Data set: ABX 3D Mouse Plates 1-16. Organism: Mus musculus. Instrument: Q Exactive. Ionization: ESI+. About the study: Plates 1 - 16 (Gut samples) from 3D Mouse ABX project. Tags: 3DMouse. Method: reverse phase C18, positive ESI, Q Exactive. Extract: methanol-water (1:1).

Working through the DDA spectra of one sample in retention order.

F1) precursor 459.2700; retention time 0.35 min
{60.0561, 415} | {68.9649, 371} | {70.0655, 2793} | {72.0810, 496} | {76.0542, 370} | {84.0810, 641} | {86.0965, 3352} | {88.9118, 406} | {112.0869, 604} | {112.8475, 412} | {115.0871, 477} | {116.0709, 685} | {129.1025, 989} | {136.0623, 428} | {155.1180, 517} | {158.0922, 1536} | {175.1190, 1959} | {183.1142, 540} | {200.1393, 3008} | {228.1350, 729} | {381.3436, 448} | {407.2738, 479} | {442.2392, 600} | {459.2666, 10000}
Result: Ion C18H35N8O6+, likely [M+H]+ of C18H34N8O6; structure open.
Chance of each structure for C18H34N8O6 [M+H]+: CC(C)CC(NC(=O)C(N)CC(N)=O)C(=O)NCC(=O)NC(CCCNC(=N)N)C(=O)O (in silico) 12%; none of these 88%

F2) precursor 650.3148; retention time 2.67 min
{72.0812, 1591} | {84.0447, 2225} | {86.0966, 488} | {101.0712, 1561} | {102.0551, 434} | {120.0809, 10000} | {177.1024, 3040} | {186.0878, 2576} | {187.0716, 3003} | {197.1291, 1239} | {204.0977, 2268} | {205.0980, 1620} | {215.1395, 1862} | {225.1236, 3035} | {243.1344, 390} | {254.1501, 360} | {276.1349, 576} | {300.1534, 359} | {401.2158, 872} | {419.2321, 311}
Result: Ion C29H44N7O10+, likely [M+H]+ of C29H43N7O10; structure open. Likely class: Polypeptides.
Chance of each structure for C29H43N7O10 [M+H]+: CC(C)CC(NC(=O)C(N)CCC(=O)O)C(=O)NCC(=O)NC(Cc1ccccc1)C(=O)NC(CCC(N)=O)C(=O)NCC(=O)O (in silico) 15%; none of these 85%

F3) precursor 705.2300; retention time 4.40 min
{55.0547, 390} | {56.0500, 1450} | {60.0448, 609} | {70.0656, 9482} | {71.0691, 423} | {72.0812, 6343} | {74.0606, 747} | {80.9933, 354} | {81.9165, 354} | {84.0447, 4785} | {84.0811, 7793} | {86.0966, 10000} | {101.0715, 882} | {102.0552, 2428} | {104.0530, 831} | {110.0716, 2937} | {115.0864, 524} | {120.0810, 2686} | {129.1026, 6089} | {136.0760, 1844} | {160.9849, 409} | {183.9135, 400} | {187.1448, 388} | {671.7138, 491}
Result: Formula C25H44N4O15S2 ([M+H]+), rings plus double bonds: 6. No structure assigned.

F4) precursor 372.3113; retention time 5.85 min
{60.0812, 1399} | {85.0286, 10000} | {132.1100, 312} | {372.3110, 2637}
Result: Ion formula C21H42NO4+; adduct and structure open. Likely class: Fatty Acyls.
